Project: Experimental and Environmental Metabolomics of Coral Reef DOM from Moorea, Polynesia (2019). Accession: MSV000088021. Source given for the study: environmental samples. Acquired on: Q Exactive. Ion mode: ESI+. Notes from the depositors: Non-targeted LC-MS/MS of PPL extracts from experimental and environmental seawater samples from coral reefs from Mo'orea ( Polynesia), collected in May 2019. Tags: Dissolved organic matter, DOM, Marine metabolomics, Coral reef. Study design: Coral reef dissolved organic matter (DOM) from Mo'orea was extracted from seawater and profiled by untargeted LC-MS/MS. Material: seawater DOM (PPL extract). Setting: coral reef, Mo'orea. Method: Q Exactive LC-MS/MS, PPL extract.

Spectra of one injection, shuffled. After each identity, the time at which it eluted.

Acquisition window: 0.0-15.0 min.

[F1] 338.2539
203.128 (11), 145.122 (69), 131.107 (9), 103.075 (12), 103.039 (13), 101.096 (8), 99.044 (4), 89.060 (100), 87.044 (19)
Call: Fragment formulas: 145.122 C8H17O2+, 131.107 C7H15O2+, 103.075 C5H11O2+, 103.039 C4H7O3+, 89.060 C4H9O2+, 87.044 C4H7O2+. C16H36NO6+; most likely C16H32O6 as [M+NH4]+. No structure assigned. Eluted at 9.97 min.
Ranked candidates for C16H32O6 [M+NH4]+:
  2-(2-butoxyethoxy)ethyl 2-(2-butoxyethoxy)acetate, CCCCOCCOCCOC(=O)COCCOCCCC 0.46
  none of these 0.54

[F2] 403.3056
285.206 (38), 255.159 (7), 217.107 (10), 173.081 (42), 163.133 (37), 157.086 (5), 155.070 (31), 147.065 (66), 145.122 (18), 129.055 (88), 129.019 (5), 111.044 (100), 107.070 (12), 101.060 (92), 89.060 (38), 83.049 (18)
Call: C22H43O6+; most likely C22H42O6 as [M+H]+. No structure assigned. Eluted at 11.17 min.
Ranked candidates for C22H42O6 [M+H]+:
  CCCCCCCCOC(=O)CCCCC(=O)OCCOCCOCCCC (in silico) 0.09
  CCCCOCCOCCOC(=O)CCCCC(=O)OCC(CC)CCCC 0.04
  none of these 0.87

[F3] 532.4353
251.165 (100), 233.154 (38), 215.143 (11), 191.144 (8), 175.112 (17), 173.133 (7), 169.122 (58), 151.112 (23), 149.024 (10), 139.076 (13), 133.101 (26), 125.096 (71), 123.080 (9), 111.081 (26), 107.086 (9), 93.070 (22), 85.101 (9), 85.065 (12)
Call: C33H58NO4+; most likely C33H54O4 as [M+NH4]+. No structure assigned. Eluted at 11.76 min.

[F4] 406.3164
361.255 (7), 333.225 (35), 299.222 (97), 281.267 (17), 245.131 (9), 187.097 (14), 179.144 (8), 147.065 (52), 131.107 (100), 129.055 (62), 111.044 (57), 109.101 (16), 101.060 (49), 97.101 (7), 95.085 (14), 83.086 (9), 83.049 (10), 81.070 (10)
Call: C21H44NO6+; most likely C21H40O6 as [M+NH4]+. No structure assigned. Likely class: Fatty Acyls. Eluted at 11.06 min.

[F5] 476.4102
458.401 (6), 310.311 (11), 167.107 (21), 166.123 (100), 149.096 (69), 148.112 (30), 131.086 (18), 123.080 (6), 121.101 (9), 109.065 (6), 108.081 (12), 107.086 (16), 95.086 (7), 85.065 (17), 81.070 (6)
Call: Main product ions: 167.107 C10H15O2+, 166.123 C10H16NO+, 149.096 C10H13O+, 148.112 C10H14N+, 131.086 C10H11+, 85.065 C5H9O+. C30H54NO3+; most likely C30H53NO3 as [M+H]+. No structure assigned. Eluted at 11.81 min.

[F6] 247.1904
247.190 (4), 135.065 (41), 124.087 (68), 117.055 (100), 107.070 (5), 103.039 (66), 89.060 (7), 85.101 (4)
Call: C13H27O4+; most likely C13H26O4 as [M+H]+. No structure assigned. Eluted at 10.45 min.

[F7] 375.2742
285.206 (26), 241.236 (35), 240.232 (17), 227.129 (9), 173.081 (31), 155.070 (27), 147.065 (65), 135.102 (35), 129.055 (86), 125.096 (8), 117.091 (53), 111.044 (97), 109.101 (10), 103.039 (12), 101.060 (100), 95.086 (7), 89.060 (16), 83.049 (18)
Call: C20H39O6+; most likely C20H38O6 as [M+H]+. No structure assigned. Eluted at 10.85 min.

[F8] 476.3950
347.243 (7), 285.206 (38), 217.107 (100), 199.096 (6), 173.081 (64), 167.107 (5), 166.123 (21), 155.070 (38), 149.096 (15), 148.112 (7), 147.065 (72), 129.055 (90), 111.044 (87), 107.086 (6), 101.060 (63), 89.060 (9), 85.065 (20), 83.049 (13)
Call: Composition C26H54NO6+; not identified further. Eluted at 11.90 min.

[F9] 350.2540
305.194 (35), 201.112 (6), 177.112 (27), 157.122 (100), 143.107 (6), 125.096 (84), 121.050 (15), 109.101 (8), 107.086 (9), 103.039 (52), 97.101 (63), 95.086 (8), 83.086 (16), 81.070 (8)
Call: C17H36NO6+; most likely C17H32O6 as [M+NH4]+. No structure assigned. Eluted at 10.30 min.

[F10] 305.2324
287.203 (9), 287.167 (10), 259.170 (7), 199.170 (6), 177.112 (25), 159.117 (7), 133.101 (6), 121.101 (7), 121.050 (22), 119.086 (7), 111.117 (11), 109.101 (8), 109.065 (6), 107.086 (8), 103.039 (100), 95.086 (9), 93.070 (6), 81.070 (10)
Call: C16H33O5+; most likely C16H32O5 as [M+H]+. No structure assigned. Eluted at 9.62 min.

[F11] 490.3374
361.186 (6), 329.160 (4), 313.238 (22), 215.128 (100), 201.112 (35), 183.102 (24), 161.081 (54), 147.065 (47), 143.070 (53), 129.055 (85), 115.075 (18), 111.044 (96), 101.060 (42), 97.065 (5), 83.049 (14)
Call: C25H48NO8+; most likely C25H44O8 as [M+NH4]+. No structure assigned. Eluted at 11.02 min.

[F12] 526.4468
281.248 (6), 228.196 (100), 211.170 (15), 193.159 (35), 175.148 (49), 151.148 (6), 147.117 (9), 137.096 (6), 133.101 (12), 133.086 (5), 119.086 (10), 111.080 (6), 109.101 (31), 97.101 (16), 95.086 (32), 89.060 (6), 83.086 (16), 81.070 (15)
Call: Fragments: 228.196 C13H26NO2+, 193.159 C13H21O+, 175.148 C13H19+, 95.086 C7H11+. Precursor ion composition C31H60NO5+; no structure assigned. Eluted at 11.76 min.

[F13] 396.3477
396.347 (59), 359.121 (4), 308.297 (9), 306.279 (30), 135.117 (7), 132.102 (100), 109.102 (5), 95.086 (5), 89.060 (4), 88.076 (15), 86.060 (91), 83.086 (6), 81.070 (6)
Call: Assigned ions: 306.279 C20H36NO+, 132.102 C6H14NO2+, 88.076 C4H10NO+, 86.060 C4H8NO+. Composition C24H46NO3+; not identified further. Likely class: Carboxylic acids and derivatives. Eluted at 11.67 min.

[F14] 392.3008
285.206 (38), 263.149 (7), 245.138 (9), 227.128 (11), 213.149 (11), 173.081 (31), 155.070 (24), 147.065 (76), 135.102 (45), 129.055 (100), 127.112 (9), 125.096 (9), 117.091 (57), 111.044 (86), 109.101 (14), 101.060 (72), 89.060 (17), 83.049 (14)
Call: Assigned ions: 147.065 C6H11O4+, 129.055 C6H9O3+, 111.044 C6H7O2+, 101.060 C5H9O2+. C20H42NO6+; most likely C20H38O6 as [M+NH4]+. No structure assigned. Eluted at 10.87 min.

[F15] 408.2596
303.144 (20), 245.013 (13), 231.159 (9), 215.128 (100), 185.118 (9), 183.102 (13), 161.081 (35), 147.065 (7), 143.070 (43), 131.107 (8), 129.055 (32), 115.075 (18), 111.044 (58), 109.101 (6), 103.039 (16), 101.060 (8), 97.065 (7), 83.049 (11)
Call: C19H38NO8+; most likely C19H34O8 as [M+NH4]+. No structure assigned. Eluted at 9.95 min.

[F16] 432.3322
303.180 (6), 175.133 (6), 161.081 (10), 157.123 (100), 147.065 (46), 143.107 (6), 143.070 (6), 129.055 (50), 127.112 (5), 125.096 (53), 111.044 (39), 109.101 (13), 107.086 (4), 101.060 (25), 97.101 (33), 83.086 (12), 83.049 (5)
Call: Fragments: 157.123 C9H17O2+, 147.065 C6H11O4+, 129.055 C6H9O3+, 125.096 C8H13O+. C23H46NO6+; most likely C23H42O6 as [M+NH4]+. No structure assigned. Likely class: Fatty Acyls. Eluted at 11.26 min.

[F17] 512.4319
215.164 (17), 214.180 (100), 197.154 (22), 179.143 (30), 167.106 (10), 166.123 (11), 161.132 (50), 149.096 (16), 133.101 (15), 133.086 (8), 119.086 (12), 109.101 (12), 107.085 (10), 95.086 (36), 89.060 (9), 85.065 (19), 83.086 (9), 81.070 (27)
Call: Fragment formulas: 214.180 C12H24NO2+, 161.132 C12H17+, 95.086 C7H11+. Composition C30H58NO5+; not identified further. Eluted at 11.55 min.

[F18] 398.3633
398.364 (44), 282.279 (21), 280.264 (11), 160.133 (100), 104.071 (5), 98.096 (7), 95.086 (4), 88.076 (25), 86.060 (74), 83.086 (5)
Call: Main product ions: 160.133 C8H18NO2+, 88.076 C4H10NO+, 86.060 C4H8NO+. Composition C24H48NO3+; not identified further. Eluted at 12.09 min.

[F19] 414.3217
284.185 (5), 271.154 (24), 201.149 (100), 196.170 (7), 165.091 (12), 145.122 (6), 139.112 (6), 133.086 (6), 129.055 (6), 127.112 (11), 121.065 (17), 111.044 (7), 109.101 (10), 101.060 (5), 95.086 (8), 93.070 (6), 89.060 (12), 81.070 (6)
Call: Composition C23H44NO5+; not identified further. Eluted at 10.72 min.

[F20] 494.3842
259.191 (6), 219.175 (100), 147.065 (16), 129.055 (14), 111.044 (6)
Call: Composition C29H52NO5+; not identified further. Likely class: Benzene and substituted derivatives. Eluted at 11.62 min.
